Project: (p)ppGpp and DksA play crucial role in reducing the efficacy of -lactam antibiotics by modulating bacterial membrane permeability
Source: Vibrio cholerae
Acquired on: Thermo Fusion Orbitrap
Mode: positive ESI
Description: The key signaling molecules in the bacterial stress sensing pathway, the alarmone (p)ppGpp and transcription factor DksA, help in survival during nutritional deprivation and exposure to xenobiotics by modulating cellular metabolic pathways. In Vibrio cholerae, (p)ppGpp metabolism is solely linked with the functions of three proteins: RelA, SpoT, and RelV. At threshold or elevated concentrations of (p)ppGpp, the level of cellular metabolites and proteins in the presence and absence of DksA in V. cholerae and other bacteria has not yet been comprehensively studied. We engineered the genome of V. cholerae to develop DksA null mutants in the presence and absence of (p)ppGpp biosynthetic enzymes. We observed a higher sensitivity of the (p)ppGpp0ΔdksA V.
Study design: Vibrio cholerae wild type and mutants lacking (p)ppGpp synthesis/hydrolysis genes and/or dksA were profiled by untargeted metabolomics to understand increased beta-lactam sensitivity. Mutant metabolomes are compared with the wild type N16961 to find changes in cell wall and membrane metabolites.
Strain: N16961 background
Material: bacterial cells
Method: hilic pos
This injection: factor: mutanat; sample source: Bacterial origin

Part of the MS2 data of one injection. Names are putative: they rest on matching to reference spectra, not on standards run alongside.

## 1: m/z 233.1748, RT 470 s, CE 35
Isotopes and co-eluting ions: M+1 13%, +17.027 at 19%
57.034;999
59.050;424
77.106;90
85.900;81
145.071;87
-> The ion is C12H25O4+. Estimated probability 0.97.
Peak formulas, by exact mass: 59.050 C3H7O+; 57.034 C3H5O+
Ranked candidates: 7% 3-[3-(3-prop-2-enoxypropoxy)propoxy]propan-1-ol, C=CCOCCCOCCCOCCCO as [M+H]+; 6% Tetrapropylene glycol, CC(O)COC(C)COC(C)COC(C)CO as [M+H-H2O]+; 4% CC=COC(C)COCC(C)OCC(C)O as [M+H]+ (in silico); 83% none of these

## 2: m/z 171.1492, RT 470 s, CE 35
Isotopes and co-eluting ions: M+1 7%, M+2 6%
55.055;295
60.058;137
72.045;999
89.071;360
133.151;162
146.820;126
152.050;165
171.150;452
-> C9H19N2O+; most likely C9H18N2O as [M+H]+. No structure assigned. Estimated probability 0.96.
Peak formulas, by exact mass: 171.150 C9H19N2O+ (precursor); 89.071 C3H9N2O+; 72.045 C3H6NO+; 55.055 C4H7+
Ranked candidates for C9H18N2O [M+H]+: 28% 3-Cyclohexyl-1,1-dimethylurea, CN(C)C(=O)NC1CCCCC1; 4% N,N,4,4,6-pentamethyl-5,6-dihydro-1,3-oxazin-2-amine, CC1CC(C)(C)N=C(N(C)C)O1; 68% none of these

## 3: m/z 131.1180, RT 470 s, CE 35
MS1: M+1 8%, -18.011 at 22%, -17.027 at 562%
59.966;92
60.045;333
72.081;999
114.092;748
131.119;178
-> C6H15N2O+; most likely C6H14N2O as [M+H]+. No structure assigned. Class: Carboxylic acids and derivatives. Estimated probability 0.99.
Peak formulas, by exact mass: 131.119 C6H15N2O+ (precursor); 114.092 C6H12NO+; 72.081 C4H10N+; 60.045 C2H6NO+

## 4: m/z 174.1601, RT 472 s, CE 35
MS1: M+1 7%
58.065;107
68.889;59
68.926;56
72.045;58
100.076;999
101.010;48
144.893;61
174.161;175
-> C8H20N3O+; most likely C8H19N3O as [M+H]+. No structure assigned. Estimated probability 0.97.
Peak formulas, by exact mass: 174.161 C8H20N3O+ (precursor); 100.076 C5H10NO+; 72.045 C3H6NO+; 58.065 C3H8N+
Ranked candidates for C8H19N3O [M+H]+: 63% N-[3-(3-aminopropylamino)propyl]acetamide, CC(=O)NCCCNCCCN; 37% none of these

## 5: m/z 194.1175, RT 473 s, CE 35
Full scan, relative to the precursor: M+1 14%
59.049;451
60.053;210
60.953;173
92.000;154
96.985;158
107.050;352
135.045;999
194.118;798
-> The ion is C11H16NO2+. Estimated probability 1.00.
Peak formulas, by exact mass: 194.118 C11H16NO2+ (precursor); 135.045 C8H7O2+; 107.050 C7H7O+; 59.049 C3H7O+
Ranked candidates for C11H16NO2 [M]+: 33% (4-carboxyphenyl)methyl-trimethylazanium, C[N+](C)(C)Cc1ccc(C(=O)O)cc1; 67% none of these

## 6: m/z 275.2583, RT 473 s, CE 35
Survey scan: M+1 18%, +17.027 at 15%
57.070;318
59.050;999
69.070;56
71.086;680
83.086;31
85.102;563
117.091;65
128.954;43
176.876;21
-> C16H35O3+; most likely C16H34O3 as [M+H]+. No structure assigned. Estimated probability 0.99.
Peak formulas, by exact mass: 117.091 C6H13O2+; 85.102 C6H13+; 71.086 C5H11+; 69.070 C5H9+; 59.050 C3H7O+; 57.070 C4H9+
Ranked candidates for C16H34O3 [M+H]+: 11% 1-(1-decoxypropan-2-yloxy)propan-2-ol, CCCCCCCCCCOCC(C)OCC(C)O; 8% CC(C)CCCC(C)CCOCC(C)OCC(C)O (in silico); 81% none of these

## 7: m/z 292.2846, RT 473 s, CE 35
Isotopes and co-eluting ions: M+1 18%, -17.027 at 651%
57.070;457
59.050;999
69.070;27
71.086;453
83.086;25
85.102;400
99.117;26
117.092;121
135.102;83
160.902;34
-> C16H38NO3+; most likely C16H34O3 as [M+NH4]+. No structure assigned. Estimated probability 0.95.
Peak formulas, by exact mass: 135.102 C6H15O3+; 117.092 C6H13O2+; 85.102 C6H13+; 71.086 C5H11+; 59.050 C3H7O+; 57.070 C4H9+

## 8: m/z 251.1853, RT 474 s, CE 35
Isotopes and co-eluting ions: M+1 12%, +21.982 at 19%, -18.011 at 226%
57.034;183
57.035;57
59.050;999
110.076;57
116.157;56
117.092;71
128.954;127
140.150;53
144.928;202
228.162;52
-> C12H27O5+; most likely C12H26O5 as [M+H]+. No structure assigned. Class: Organooxygen compounds. Estimated probability 0.96.
Peak formulas, by exact mass: 117.092 C6H13O2+; 59.050 C3H7O+; 57.034 C3H5O+
Ranked candidates for C12H26O5 [M+H]+: 45% Tetrapropylene glycol, CC(O)COC(C)COC(C)COC(C)CO; 7% CC(O)COC(C)COCC(C)OCC(C)O; 6% 3-[3-[3-(3-hydroxypropoxy)propoxy]propoxy]propan-1-ol, OCCCOCCCOCCCOCCCO; 42% none of these

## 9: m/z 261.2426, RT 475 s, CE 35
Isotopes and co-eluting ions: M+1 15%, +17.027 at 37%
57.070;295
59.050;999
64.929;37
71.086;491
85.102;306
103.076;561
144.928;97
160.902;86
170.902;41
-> C15H33O3+; most likely C15H32O3 as [M+H]+. No structure assigned. Class: Organooxygen compounds. Estimated probability 0.96.
Peak formulas, by exact mass: 103.076 C5H11O2+; 85.102 C6H13+; 71.086 C5H11+; 59.050 C3H7O+; 57.070 C4H9+
Ranked candidates for C15H32O3 [M+H]+: 45% 1-[2-(2-methoxyethoxy)ethoxy]decane, CCCCCCCCCCOCCOCCOC; 55% none of these

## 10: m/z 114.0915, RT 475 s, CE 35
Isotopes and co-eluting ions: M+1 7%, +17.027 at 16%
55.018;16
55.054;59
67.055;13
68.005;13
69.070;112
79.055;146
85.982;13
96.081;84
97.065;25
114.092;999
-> The ion is C6H12NO+. Estimated probability 1.00.
Peak formulas, by exact mass: 114.092 C6H12NO+ (precursor); 97.065 C6H9O+; 96.081 C6H10N+; 79.055 C6H7+; 69.070 C5H9+; 67.055 C5H7+; 55.054 C4H7+; 55.018 C3H3O+

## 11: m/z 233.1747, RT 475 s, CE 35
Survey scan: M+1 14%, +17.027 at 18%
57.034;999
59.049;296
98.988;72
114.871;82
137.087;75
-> The ion is C12H25O4+. Estimated probability 0.92.
Peak formulas, by exact mass: 59.049 C3H7O+; 57.034 C3H5O+
Ranked candidates: 7% CC=COC(C)COCC(C)OCC(C)O as [M+H]+ (in silico); 5% Tetrapropylene glycol, CC(O)COC(C)COC(C)COC(C)CO as [M+H-H2O]+; 88% none of these

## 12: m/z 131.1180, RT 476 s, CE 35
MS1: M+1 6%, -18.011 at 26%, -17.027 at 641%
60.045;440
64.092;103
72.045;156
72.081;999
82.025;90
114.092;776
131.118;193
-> C6H15N2O+; most likely C6H14N2O as [M+H]+. No structure assigned. Estimated probability 0.99.
Peak formulas, by exact mass: 131.118 C6H15N2O+ (precursor); 114.092 C6H12NO+; 72.081 C4H10N+; 72.045 C3H6NO+; 60.045 C2H6NO+
Ranked candidates for C6H14N2O [M+H]+: 49% N-acetylputrescine, CC(=O)NCCCCN; 51% none of these

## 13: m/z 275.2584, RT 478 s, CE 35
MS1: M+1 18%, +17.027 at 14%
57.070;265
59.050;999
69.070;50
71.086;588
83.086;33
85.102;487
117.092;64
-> C16H35O3+; most likely C16H34O3 as [M+H]+. No structure assigned. Estimated probability 0.99.
Peak formulas, by exact mass: 117.092 C6H13O2+; 85.102 C6H13+; 71.086 C5H11+; 69.070 C5H9+; 59.050 C3H7O+; 57.070 C4H9+
Ranked candidates for C16H34O3 [M+H]+: 11% 1-(1-decoxypropan-2-yloxy)propan-2-ol, CCCCCCCCCCOCC(C)OCC(C)O; 8% CC(C)CCCC(C)CCOCC(C)OCC(C)O (in silico); 81% none of these

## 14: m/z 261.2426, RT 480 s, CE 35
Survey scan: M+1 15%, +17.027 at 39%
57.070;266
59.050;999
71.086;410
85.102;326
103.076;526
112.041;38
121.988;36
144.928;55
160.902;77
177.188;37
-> C15H33O3+; most likely C15H32O3 as [M+H]+. No structure assigned. Class: Organooxygen compounds. Estimated probability 0.96.
Peak formulas, by exact mass: 103.076 C5H11O2+; 85.102 C6H13+; 71.086 C5H11+; 59.050 C3H7O+; 57.070 C4H9+
Ranked candidates for C15H32O3 [M+H]+: 45% 1-[2-(2-methoxyethoxy)ethoxy]decane, CCCCCCCCCCOCCOCCOC; 55% none of these

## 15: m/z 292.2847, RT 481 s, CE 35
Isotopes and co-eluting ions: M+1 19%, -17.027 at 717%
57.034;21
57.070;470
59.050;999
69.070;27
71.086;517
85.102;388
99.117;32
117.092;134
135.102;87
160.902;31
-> C16H38NO3+; most likely C16H34O3 as [M+NH4]+. No structure assigned. Estimated probability 0.95.
Peak formulas, by exact mass: 135.102 C6H15O3+; 117.092 C6H13O2+; 85.102 C6H13+; 71.086 C5H11+; 59.050 C3H7O+; 57.070 C4H9+

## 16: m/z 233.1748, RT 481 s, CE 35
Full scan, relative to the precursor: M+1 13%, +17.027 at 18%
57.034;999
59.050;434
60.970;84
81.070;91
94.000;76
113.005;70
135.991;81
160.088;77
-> The ion is C12H25O4+. Estimated probability 0.98.
Peak formulas, by exact mass: 81.070 C6H9+; 59.050 C3H7O+; 57.034 C3H5O+
Ranked candidates: 5% C=CCOCC(C)OCC(C)OCC(C)O as [M+H]+; 5% Tetrapropylene glycol, CC(O)COC(C)COC(C)COC(C)CO as [M+H-H2O]+; 90% none of these

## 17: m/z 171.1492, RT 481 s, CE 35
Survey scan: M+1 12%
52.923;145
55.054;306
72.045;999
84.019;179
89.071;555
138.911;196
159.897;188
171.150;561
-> C9H19N2O+; most likely C9H18N2O as [M+H]+. No structure assigned. Estimated probability 0.96.
Peak formulas, by exact mass: 171.150 C9H19N2O+ (precursor); 89.071 C3H9N2O+; 72.045 C3H6NO+; 55.054 C4H7+
Ranked candidates for C9H18N2O [M+H]+: 28% 3-Cyclohexyl-1,1-dimethylurea, CN(C)C(=O)NC1CCCCC1; 4% N,N,4,4,6-pentamethyl-5,6-dihydro-1,3-oxazin-2-amine, CC1CC(C)(C)N=C(N(C)C)O1; 68% none of these

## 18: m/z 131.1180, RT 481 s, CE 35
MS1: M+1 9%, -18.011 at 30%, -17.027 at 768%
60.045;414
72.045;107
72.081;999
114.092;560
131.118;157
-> C6H15N2O+; most likely C6H14N2O as [M+H]+. No structure assigned. Class: Carboximidic acids and derivatives. Estimated probability 1.00.
Peak formulas, by exact mass: 131.118 C6H15N2O+ (precursor); 114.092 C6H12NO+; 72.081 C4H10N+; 72.045 C3H6NO+; 60.045 C2H6NO+
Ranked candidates for C6H14N2O [M+H]+: 50% N-acetylputrescine, CC(=O)NCCCCN; 50% none of these

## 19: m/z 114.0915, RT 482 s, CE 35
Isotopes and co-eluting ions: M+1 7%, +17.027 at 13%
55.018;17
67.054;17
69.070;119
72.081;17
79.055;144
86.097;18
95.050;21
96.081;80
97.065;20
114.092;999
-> The ion is C6H12NO+. Estimated probability 1.00.
Peak formulas, by exact mass: 114.092 C6H12NO+ (precursor); 97.065 C6H9O+; 96.081 C6H10N+; 86.097 C5H12N+; 79.055 C6H7+; 72.081 C4H10N+; 69.070 C5H9+; 67.054 C5H7+; 55.018 C3H3O+

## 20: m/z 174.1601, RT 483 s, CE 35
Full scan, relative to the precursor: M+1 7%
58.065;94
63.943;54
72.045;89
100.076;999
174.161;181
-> C8H20N3O+; most likely C8H19N3O as [M+H]+. No structure assigned. Estimated probability 0.98.
Peak formulas, by exact mass: 174.161 C8H20N3O+ (precursor); 100.076 C5H10NO+; 72.045 C3H6NO+; 58.065 C3H8N+
Ranked candidates for C8H19N3O [M+H]+: 28% N-[3-(3-aminopropylamino)propyl]acetamide, CC(=O)NCCCNCCCN; 72% none of these

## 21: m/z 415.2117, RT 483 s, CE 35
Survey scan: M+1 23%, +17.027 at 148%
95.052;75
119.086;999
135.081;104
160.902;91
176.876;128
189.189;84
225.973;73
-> The ion is C24H31O6+. Estimated probability 0.95.
Peak formulas, by exact mass: 135.081 C9H11O+; 119.086 C9H11+
Ranked candidates: 20% Dimethyldibenzylidene sorbitol, Cc1ccc(C2OC3COC(c4ccc(C)c(C)c4)OC3C(C(O)CO)O2)cc1C as [M+H]+; 14% CCc1ccc(C2OC3COC(c4ccc(CC)cc4)OC3C(C(O)CO)O2)cc1 as [M+H]+; 5% Schizandrin, COc1cc2c(c(OC)c1OC)-c1c(cc(OC)c(OC)c1OC)CC(C)(O)C(C)C2 as [M+H-H2O]+; 61% none of these

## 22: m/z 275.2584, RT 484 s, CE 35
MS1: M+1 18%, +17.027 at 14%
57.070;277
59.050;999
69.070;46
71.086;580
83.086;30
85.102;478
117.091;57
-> C16H35O3+; most likely C16H34O3 as [M+H]+. No structure assigned. Estimated probability 0.99.
Peak formulas, by exact mass: 117.091 C6H13O2+; 85.102 C6H13+; 71.086 C5H11+; 69.070 C5H9+; 59.050 C3H7O+; 57.070 C4H9+
Ranked candidates for C16H34O3 [M+H]+: 11% 1-(1-decoxypropan-2-yloxy)propan-2-ol, CCCCCCCCCCOCC(C)OCC(C)O; 8% CC(C)CCCC(C)CCOCC(C)OCC(C)O (in silico); 81% none of these

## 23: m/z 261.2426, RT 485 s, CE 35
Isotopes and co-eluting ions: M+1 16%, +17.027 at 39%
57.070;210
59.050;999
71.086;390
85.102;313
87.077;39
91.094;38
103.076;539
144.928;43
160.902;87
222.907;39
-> C15H33O3+; most likely C15H32O3 as [M+H]+. No structure assigned. Estimated probability 0.96.
Peak formulas, by exact mass: 103.076 C5H11O2+; 85.102 C6H13+; 71.086 C5H11+; 59.050 C3H7O+; 57.070 C4H9+
Ranked candidates for C15H32O3 [M+H]+: 45% 1-[2-(2-methoxyethoxy)ethoxy]decane, CCCCCCCCCCOCCOCCOC; 55% none of these

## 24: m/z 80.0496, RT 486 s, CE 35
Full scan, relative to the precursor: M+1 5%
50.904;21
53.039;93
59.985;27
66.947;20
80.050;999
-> The ion is C5H6N+. Estimated probability 1.00.
Peak formulas, by exact mass: 80.050 C5H6N+ (precursor); 53.039 C4H5+

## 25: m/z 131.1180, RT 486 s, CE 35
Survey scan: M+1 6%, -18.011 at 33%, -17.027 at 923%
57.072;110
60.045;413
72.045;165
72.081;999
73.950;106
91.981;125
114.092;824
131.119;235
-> C6H15N2O+; most likely C6H14N2O as [M+H]+. No structure assigned. Class: Carboximidic acids and derivatives. Estimated probability 0.98.
Peak formulas, by exact mass: 131.119 C6H15N2O+ (precursor); 114.092 C6H12NO+; 72.081 C4H10N+; 72.045 C3H6NO+; 60.045 C2H6NO+
Ranked candidates for C6H14N2O [M+H]+: 49% N-acetylputrescine, CC(=O)NCCCCN; 51% none of these

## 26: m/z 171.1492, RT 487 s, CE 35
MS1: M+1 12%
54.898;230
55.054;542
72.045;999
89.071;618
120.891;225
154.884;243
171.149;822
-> C9H19N2O+; most likely C9H18N2O as [M+H]+. No structure assigned. Estimated probability 0.96.
Peak formulas, by exact mass: 171.149 C9H19N2O+ (precursor); 89.071 C3H9N2O+; 72.045 C3H6NO+; 55.054 C4H7+
Ranked candidates for C9H18N2O [M+H]+: 29% 3-Cyclohexyl-1,1-dimethylurea, CN(C)C(=O)NC1CCCCC1; 4% N,N,4,4,6-pentamethyl-5,6-dihydro-1,3-oxazin-2-amine, CC1CC(C)(C)N=C(N(C)C)O1; 67% none of these

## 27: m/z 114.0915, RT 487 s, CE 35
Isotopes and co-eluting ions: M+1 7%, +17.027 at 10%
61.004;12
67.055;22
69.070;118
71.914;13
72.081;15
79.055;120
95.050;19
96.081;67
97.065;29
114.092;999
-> Putatively Caprolactam (C6H11NO, [M+H]+): C1CCCC(=O)NC1 Ambiguous: Cyclohexanone oxime (ON=C1CCCCC1) fits too. Possibly an in-source product of 25.
Peak formulas, by exact mass: 114.092 C6H12NO+ (precursor); 97.065 C6H9O+; 96.081 C6H10N+; 79.055 C6H7+; 72.081 C4H10N+; 69.070 C5H9+; 67.055 C5H7+

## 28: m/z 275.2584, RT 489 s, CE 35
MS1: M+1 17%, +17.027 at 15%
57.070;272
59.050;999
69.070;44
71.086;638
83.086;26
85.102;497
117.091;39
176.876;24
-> C16H35O3+; most likely C16H34O3 as [M+H]+. No structure assigned. Estimated probability 0.99.
Peak formulas, by exact mass: 85.102 C6H13+; 71.086 C5H11+; 69.070 C5H9+; 59.050 C3H7O+; 57.070 C4H9+
Ranked candidates for C16H34O3 [M+H]+: 11% 1-(1-decoxypropan-2-yloxy)propan-2-ol, CCCCCCCCCCOCC(C)OCC(C)O; 8% CC(C)CCCC(C)CCOCC(C)OCC(C)O (in silico); 81% none of these

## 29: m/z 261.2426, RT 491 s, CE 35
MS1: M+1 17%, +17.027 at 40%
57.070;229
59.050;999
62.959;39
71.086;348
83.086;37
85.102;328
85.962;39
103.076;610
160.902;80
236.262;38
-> C15H33O3+; most likely C15H32O3 as [M+H]+. No structure assigned. Class: Organooxygen compounds. Estimated probability 0.96.
Peak formulas, by exact mass: 103.076 C5H11O2+; 85.102 C6H13+; 71.086 C5H11+; 59.050 C3H7O+; 57.070 C4H9+
Ranked candidates for C15H32O3 [M+H]+: 45% 1-[2-(2-methoxyethoxy)ethoxy]decane, CCCCCCCCCCOCCOCCOC; 55% none of these

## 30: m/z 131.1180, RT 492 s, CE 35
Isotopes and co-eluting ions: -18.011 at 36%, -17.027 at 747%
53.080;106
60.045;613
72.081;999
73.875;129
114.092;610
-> C6H15N2O+; most likely C6H14N2O as [M+H]+. No structure assigned. Class: Carboxylic acids and derivatives. Estimated probability 0.99.
Peak formulas, by exact mass: 114.092 C6H12NO+; 72.081 C4H10N+; 60.045 C2H6NO+
